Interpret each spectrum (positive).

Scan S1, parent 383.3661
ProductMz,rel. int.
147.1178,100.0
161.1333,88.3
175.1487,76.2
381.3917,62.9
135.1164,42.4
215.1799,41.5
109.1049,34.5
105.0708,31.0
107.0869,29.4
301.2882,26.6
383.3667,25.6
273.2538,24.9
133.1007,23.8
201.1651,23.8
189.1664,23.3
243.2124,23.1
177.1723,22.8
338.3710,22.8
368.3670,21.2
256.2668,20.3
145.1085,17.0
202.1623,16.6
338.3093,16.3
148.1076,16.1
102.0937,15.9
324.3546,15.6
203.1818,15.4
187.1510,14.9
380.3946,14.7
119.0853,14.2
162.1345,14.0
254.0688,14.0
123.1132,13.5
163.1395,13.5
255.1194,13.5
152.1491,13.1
The ion is C28H47+. Estimated probability 0.94. RT 589 s.
Fragment ions: 105.0708 C8H9+; 107.0869 C8H11+; 119.0853 C9H11+; 133.1007 C10H13+; 135.1164 C10H15+; 147.1178 C11H15+; 161.1333 C12H17+; 175.1487 C13H19+; 201.1651 C15H21+; 215.1799 C16H23+; 243.2124 C18H27+; 301.2882 C22H37+ loss of C6H10; 383.3667 C28H47+ precursor
Possible structures for C28H46 [M+H]+ (probability): 0.10 C=C1CCC2(C)C(=CCC3C2CCC2(C)C(C(C)CCCC(C)C)CCC32)C1; 0.04 CC(C)CCCC(C)C12CCC3C4CC=C5CC(C)CCC5(C)C4CCC31C2; 0.03 CC(C)CCCC(C)C1CCC2C3CC=C4CC(C)CCC4(C)C3=CCC12C; 0.03 C=C(CCC(C)C1CCC2C3CCC4=CCCCC4(C)C3CCC12C)C(C)C; 0.80 none of these

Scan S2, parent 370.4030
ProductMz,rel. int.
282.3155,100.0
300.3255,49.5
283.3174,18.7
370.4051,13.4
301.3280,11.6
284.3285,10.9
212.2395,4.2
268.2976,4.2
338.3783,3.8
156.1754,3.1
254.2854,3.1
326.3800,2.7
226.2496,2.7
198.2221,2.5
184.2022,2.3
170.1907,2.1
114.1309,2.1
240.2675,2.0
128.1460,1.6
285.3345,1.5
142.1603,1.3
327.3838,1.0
The ion is C24H52NO+. Estimated probability 0.99. RT 684 s.
Fragment ions: 282.3155 C19H40N+ loss of C5H12O; 300.3255 C19H42NO+ loss of C5H10; 370.4051 C24H52NO+ precursor

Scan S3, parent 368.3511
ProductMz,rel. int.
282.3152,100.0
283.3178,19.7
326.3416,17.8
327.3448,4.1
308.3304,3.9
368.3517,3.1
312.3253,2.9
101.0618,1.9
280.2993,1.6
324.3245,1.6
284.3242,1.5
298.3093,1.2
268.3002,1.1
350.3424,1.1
The ion is C23H46NO2+. Estimated probability 0.99. RT 543 s.
Fragment ions: 282.3152 C19H40N+ loss of C4H6O2; 326.3416 C21H44NO+ loss of C2H2O; 368.3517 C23H46NO2+ precursor

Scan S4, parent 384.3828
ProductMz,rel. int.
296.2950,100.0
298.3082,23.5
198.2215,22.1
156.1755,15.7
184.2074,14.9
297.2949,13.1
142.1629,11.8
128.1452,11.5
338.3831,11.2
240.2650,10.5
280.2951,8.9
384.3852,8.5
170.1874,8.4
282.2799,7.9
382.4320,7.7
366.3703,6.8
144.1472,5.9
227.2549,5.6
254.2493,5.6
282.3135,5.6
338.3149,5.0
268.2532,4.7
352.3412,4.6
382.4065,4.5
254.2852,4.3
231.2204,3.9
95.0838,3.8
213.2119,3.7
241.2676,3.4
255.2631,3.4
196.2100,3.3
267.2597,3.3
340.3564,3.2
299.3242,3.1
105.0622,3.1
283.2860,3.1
The ion is C24H50NO2+. Estimated probability 0.98. RT 541 s.
Fragment ions: 156.1755 C10H22N+; 184.2074 C12H26N+; 198.2215 C13H28N+; 254.2493 C16H32NO+; 254.2852 C17H36N+; 282.2799 C18H36NO+; 296.2950 C19H38NO+ loss of C5H12O; 384.3852 C24H50NO2+ precursor

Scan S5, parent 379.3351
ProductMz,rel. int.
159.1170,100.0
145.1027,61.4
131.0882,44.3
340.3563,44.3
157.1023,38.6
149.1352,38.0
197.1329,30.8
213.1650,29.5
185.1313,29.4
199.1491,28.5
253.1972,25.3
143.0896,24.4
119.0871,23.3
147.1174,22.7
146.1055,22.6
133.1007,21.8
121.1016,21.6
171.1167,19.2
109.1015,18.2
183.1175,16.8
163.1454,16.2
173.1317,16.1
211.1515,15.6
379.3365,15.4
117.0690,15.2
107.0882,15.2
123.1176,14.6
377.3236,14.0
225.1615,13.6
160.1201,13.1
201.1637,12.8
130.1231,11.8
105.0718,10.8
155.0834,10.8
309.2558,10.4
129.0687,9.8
The ion is C28H43+. Class: Steroids and steroid derivatives. Estimated probability 0.96. RT 550 s.
Fragment ions: 109.1015 C8H13+; 121.1016 C9H13+; 123.1176 C9H15+; 133.1007 C10H13+; 145.1027 C11H13+; 147.1174 C11H15+; 157.1023 C12H13+; 159.1170 C12H15+; 171.1167 C13H15+; 183.1175 C14H15+; 197.1329 C15H17+; 199.1491 C15H19+; 201.1637 C15H21+; 213.1650 C16H21+; 253.1972 C19H25+; 379.3365 C28H43+ precursor

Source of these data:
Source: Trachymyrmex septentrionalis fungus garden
Instrument: maXis
This injection: extract: dichloromethane:methanol 2:1; method: C18 reversed phase, ESI positive, maXis Q-TOF; material: fungus garden
Title: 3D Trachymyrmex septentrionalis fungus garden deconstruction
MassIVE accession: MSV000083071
